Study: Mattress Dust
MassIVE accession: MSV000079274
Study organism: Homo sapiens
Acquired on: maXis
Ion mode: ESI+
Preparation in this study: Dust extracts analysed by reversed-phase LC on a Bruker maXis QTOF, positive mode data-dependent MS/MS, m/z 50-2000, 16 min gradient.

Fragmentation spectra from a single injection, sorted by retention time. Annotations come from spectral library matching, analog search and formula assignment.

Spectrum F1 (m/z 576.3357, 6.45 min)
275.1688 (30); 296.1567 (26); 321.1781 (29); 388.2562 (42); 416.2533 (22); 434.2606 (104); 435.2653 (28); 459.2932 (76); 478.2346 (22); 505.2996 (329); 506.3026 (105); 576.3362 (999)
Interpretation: Ion C27H47N5NaO7+, likely [M+Na]+ of C27H47N5O7; structure open.
Candidates for C27H47N5O7 [M+Na]+, with the chance of each: CC(C)CC1NC(=O)C(CC(C)C)N(C)C(=O)C(C)NC(=O)C(C(C)C)OC(=O)C(C)NC(=O)C(C)NC1=O (in silico) (7%) | CCCCCC1CC(=O)NCC(=O)NC(C(C)C)C(=O)NC(CC(C)C)C(=O)NC(C)C(=O)NC(C)C(=O)O1 (in silico) (3%) | other (90%)

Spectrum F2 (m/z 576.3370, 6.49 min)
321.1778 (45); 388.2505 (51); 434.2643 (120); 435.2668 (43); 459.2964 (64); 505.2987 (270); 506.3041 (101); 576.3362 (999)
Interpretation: Ion C27H47N5NaO7+, likely [M+Na]+ of C27H47N5O7; structure open.
Candidates for C27H47N5O7 [M+Na]+, with the chance of each: CC(C)CC1NC(=O)C(CC(C)C)N(C)C(=O)C(C)NC(=O)C(C(C)C)OC(=O)C(C)NC(=O)C(C)NC1=O (in silico) (7%) | CCCCCC1CC(=O)NCC(=O)NC(C(C)C)C(=O)NC(CC(C)C)C(=O)NC(C)C(=O)NC(C)C(=O)O1 (in silico) (3%) | other (90%)

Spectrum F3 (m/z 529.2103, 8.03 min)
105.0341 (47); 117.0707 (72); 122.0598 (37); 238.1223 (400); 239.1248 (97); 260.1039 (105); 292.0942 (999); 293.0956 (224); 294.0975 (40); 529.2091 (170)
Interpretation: Tentative: Asperphenamate (C32H30N2O4, [M+Na]+), O=C(NC(COC(=O)C(Cc1ccccc1)NC(=O)c1ccccc1)Cc1ccccc1)c1ccccc1, or a close isomer. (Carboxylic acids and derivatives).
Peaks: 529.2091 C32H30N2NaO4+ precursor | 122.0598 C7H8NO+ | 117.0707 C9H9+ | 105.0341 C7H5O+

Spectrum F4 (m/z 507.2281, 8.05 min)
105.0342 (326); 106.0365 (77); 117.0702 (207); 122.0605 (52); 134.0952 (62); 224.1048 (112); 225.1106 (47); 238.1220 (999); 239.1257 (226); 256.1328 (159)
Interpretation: [M+H]+, C32H30N2O4, O=C(NC(COC(=O)C(Cc1ccccc1)NC(=O)c1ccccc1)Cc1ccccc1)c1ccccc1, Asperphenamate [level 2]. Class: Carboxylic acids and derivatives.
Peaks: 256.1328 C16H18NO2+ | 238.1220 C16H16NO+ (piece *CC(Cc1ccccc1)NC(=O)c1ccccc1) | 224.1048 C15H14NO+ (piece *C(Cc1ccccc1)NC(=O)c1ccccc1) | 134.0952 C9H12N+ | 122.0605 C7H8NO+ (piece *NC(=O)c1ccccc1) | 117.0702 C9H9+ | 105.0342 C7H5O+ benzoyl

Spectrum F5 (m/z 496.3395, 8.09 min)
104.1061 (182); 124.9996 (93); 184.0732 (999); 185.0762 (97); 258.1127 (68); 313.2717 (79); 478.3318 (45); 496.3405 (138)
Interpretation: Lipid: LPC 16:0 (C24H50NO7P, [M+H]+).
Peaks: 496.3405 C24H51NO7P+ precursor | 478.3318 C24H49NO6P+ | 313.2717 C19H37O3+ | 184.0732 C5H15NO4P+ | 124.9996 C2H6O4P+ | 104.1061 C5H14NO+

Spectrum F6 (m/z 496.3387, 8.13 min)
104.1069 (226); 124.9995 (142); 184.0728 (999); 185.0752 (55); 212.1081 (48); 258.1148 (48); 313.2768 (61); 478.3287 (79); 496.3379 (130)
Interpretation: [M+H]+ of LPC 16:0, C24H50NO7P (rule-based lipid annotation).
Peaks: 496.3379 C24H51NO7P+ precursor | 478.3287 C24H49NO6P+ | 212.1081 C14H14NO+ | 184.0728 C5H15NO4P+ | 124.9995 C2H6O4P+ | 104.1069 C5H14NO+

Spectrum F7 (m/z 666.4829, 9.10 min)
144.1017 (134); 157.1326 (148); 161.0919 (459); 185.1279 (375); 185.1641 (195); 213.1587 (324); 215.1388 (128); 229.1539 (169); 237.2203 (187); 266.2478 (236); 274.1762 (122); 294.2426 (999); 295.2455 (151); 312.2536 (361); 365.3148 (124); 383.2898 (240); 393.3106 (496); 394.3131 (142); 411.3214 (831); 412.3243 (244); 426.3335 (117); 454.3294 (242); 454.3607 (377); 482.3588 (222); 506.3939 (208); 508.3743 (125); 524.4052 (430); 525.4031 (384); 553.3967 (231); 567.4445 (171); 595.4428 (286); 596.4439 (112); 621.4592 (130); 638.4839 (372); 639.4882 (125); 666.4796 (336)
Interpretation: Ion C35H64N5O7+, likely [M+H]+ of C35H63N5O7; structure open.
Peaks: 666.4796 C35H64N5O7+ precursor | 638.4839 C34H64N5O6+ | 621.4592 C34H61N4O6+ | 595.4428 C32H59N4O6+ | 567.4445 C31H59N4O5+ | 454.3294 C24H44N3O5+ | 312.2536 C18H34NO3+ | 294.2426 C18H32NO2+ | 274.1762 C12H24N3O4+ | 266.2478 C17H32NO+ | 237.2203 C16H29O+ | 229.1539 C11H21N2O3+ | 215.1388 C10H19N2O3+ | 213.1587 C11H21N2O2+ | 185.1641 C10H21N2O+ | 185.1279 C9H17N2O2+ | 161.0919 C6H13N2O3+ | 157.1326 C8H17N2O+ | 144.1017 C7H14NO2+
Candidates for C35H63N5O7 [M+H]+, with the chance of each: CC(C)CCCCC(C)(C)CCCC1CC(=O)NCC(=O)NC(C(C)C)C(=O)NC(CC(C)C)C(=O)NC(C)C(=O)NC(C)C(=O)O1 (27%) | CCCCCCCC(C)CC(C)C1OC(=O)C(C)NC(=O)C(C)NC(=O)C(CC(C)C)NC(=O)C(C(C)C)NC(=O)CNC(=O)C1C (in silico) (6%) | other (67%)

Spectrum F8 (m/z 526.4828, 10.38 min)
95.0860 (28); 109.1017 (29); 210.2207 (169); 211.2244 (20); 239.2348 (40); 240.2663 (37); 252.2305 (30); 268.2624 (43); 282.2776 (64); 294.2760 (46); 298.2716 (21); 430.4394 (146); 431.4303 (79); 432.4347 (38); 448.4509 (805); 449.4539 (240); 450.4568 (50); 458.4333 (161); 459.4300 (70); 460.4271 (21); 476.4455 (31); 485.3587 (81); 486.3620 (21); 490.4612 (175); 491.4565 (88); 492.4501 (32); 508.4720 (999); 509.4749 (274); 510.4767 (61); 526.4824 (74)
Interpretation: The ion is C32H64NO4+.
Peaks: 526.4824 C32H64NO4+ precursor | 508.4720 C32H62NO3+ | 490.4612 C32H60NO2+ | 458.4333 C31H56NO+ | 448.4509 C30H58NO+ | 430.4394 C30H56N+ | 294.2760 C19H36NO+ | 282.2776 C18H36NO+ | 268.2624 C17H34NO+ | 239.2348 C16H31O+ | 210.2207 C14H28N+

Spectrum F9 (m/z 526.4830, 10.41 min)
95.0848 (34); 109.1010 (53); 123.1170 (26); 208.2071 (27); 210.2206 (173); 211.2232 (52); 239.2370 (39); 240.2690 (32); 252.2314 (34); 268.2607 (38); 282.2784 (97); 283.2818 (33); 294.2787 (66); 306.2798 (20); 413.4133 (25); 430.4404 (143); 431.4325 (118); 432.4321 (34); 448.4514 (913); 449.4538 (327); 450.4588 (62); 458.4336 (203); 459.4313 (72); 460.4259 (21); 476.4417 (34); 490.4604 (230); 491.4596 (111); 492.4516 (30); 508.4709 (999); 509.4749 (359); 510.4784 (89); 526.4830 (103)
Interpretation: The ion is C32H64NO4+.
Peaks: 526.4830 C32H64NO4+ precursor | 508.4709 C32H62NO3+ | 490.4604 C32H60NO2+ | 458.4336 C31H56NO+ | 448.4514 C30H58NO+ | 430.4404 C30H56N+ | 294.2787 C19H36NO+ | 282.2784 C18H36NO+ | 210.2206 C14H28N+ | 109.1010 C8H13+

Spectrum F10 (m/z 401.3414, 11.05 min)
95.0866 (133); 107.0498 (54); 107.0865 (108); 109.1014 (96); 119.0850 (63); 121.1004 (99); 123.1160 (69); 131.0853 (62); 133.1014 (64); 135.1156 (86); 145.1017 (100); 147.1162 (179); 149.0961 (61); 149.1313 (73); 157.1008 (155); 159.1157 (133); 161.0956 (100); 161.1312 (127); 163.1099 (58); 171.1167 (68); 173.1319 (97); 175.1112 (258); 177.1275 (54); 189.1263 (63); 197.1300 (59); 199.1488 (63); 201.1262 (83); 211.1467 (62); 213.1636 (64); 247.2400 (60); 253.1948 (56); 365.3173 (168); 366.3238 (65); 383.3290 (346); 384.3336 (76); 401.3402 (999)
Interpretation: Formula C27H44O2, ion [M+H]+. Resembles 7-Oxocholesterol (CC(C)CCCC(C)C1CCC2C3C(=O)C=C4CC(O)CCC4(C)C3CCC12C) but not peak for peak; possibly an isomer. Class: Lipids and lipid-like molecules / Steroids and steroid derivatives.
Peaks: 401.3402 C27H45O2+ precursor | 383.3290 C27H43O+ | 365.3173 C27H41+ | 247.2400 C18H31+ | 213.1636 C16H21+ | 211.1467 C16H19+ | 201.1262 C14H17O+ | 199.1488 C15H19+ | 197.1300 C15H17+ | 189.1263 C13H17O+ | 177.1275 C12H17O+ | 175.1112 C12H15O+ | 173.1319 C13H17+ | 171.1167 C13H15+ | 163.1099 C11H15O+ | 161.0956 C11H13O+ | 159.1157 C12H15+ | 157.1008 C12H13+ | 149.1313 C11H17+ | 149.0961 C10H13O+ | 147.1162 C11H15+ | 145.1017 C11H13+ | 135.1156 C10H15+ | 133.1014 C10H13+ | 131.0853 C10H11+ | 123.1160 C9H15+ | 121.1004 C9H13+ | 119.0850 C9H11+ | 109.1014 C8H13+ | 107.0865 C8H11+ | 95.0866 C7H11+

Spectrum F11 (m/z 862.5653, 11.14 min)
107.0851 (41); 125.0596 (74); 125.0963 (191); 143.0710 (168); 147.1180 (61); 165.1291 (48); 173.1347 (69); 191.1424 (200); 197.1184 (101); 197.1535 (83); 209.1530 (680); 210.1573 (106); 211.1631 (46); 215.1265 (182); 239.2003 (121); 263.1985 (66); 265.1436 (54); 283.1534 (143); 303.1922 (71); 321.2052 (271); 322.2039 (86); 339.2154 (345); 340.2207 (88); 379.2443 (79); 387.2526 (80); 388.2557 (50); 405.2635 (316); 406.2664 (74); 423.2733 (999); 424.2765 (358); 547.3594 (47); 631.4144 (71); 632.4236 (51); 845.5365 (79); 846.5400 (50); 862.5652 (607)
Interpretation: The ion is C48H80NO12+. Likely class: Carboxylic acids and derivatives.
Peaks: 862.5652 C48H80NO12+ precursor | 846.5400 C47H76NO12+ | 845.5365 C48H77O12+ | 631.4144 C37H59O8+ | 547.3594 C32H51O7+ | 423.2733 C24H39O6+ | 405.2635 C24H37O5+ | 387.2526 C24H35O4+ | 339.2154 C19H31O5+ | 322.2039 C18H28NO4+ | 321.2052 C19H29O4+ | 303.1922 C19H27O3+ | 283.1534 C15H23O5+ | 265.1436 C15H21O4+ | 263.1985 C17H27O2+ | 239.2003 C15H27O2+ | 215.1265 C11H19O4+ | 209.1530 C13H21O2+ | 197.1535 C12H21O2+ | 197.1184 C11H17O3+ | 191.1424 C13H19O+ | 165.1291 C11H17O+ | 147.1180 C11H15+ | 143.0710 C7H11O3+ | 125.0963 C8H13O+ | 125.0596 C7H9O2+ | 107.0851 C8H11+

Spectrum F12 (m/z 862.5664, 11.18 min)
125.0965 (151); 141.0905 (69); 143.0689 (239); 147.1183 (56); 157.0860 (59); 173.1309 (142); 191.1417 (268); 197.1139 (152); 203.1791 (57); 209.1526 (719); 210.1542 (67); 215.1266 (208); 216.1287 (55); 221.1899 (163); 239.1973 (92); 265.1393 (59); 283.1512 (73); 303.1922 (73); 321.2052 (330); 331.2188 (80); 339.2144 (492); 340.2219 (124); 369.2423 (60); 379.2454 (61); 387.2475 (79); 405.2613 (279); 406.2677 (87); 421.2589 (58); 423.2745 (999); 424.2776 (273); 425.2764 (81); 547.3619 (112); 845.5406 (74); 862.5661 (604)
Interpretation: The ion is C48H80NO12+. Likely class: Carboxylic acids and derivatives.
Peaks: 862.5661 C48H80NO12+ precursor | 845.5406 C48H77O12+ | 547.3619 C32H51O7+ | 423.2745 C24H39O6+ | 421.2589 C24H37O6+ | 369.2423 C24H33O3+ | 339.2144 C19H31O5+ | 321.2052 C19H29O4+ | 303.1922 C19H27O3+ | 283.1512 C15H23O5+ | 221.1899 C15H25O+ | 215.1266 C11H19O4+ | 209.1526 C13H21O2+ | 203.1791 C15H23+ | 191.1417 C13H19O+ | 173.1309 C13H17+ | 157.0860 C8H13O3+ | 147.1183 C11H15+ | 143.0689 C7H11O3+ | 141.0905 C8H13O2+ | 125.0965 C8H13O+

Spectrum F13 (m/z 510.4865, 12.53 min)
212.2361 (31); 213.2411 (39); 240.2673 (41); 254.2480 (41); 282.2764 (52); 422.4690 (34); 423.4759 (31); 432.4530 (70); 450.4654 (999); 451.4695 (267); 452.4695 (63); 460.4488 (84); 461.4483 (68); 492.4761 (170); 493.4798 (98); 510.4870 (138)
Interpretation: Ion C32H64NO3+, likely [M+H]+ of C32H63NO3; structure open.
Peaks: 510.4870 C32H64NO3+ precursor | 492.4761 C32H62NO2+ | 460.4488 C31H58NO+ | 450.4654 C30H60NO+ | 432.4530 C30H58N+ | 282.2764 C18H36NO+ | 254.2480 C16H32NO+ | 240.2673 C16H34N+

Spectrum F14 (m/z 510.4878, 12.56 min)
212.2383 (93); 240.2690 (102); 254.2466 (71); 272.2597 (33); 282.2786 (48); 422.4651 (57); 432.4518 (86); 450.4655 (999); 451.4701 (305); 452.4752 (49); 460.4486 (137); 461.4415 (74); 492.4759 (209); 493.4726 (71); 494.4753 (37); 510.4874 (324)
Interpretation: Ion C32H64NO3+, likely [M+H]+ of C32H63NO3; structure open.
Peaks: 510.4874 C32H64NO3+ precursor | 492.4759 C32H62NO2+ | 460.4486 C31H58NO+ | 450.4655 C30H60NO+ | 432.4518 C30H58N+ | 282.2786 C18H36NO+ | 254.2466 C16H32NO+ | 240.2690 C16H34N+ | 212.2383 C14H30N+

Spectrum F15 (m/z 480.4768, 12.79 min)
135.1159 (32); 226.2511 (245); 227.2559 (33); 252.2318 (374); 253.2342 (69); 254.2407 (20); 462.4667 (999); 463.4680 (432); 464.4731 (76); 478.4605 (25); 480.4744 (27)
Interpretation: The ion is C31H62NO2+.
Peaks: 480.4744 C31H62NO2+ precursor | 462.4667 C31H60NO+ | 252.2318 C16H30NO+ | 226.2511 C15H32N+
Candidates for C31H61NO2 [M+H]+, with the chance of each: CCCCCC=CCCCCCCCCNC(=O)CC(O)CCCCCCCCCCCCC (in silico) (7%) | CCCCCCCCCCCCCC=CC(O)CNC(=O)CCCCCCCCCCCCC (in silico) (3%) | other (90%)

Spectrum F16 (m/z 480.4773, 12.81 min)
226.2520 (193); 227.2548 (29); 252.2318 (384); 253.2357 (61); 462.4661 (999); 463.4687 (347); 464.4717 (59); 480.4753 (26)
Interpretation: The ion is C31H62NO2+.
Peaks: 480.4753 C31H62NO2+ precursor | 462.4661 C31H60NO+ | 252.2318 C16H30NO+ | 226.2520 C15H32N+

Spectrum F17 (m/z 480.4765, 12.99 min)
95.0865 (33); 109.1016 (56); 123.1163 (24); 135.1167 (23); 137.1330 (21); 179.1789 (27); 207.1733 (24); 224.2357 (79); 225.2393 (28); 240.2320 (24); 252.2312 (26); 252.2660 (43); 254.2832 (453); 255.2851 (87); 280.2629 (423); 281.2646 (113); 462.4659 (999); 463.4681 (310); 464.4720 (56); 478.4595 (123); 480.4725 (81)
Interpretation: Best ion formula, uncertain: C31H62NO2+.
Peaks: 480.4725 C31H62NO2+ precursor | 462.4659 C31H60NO+ | 280.2629 C18H34NO+ | 254.2832 C17H36N+ | 252.2660 C17H34N+ | 224.2357 C15H30N+ | 109.1016 C8H13+
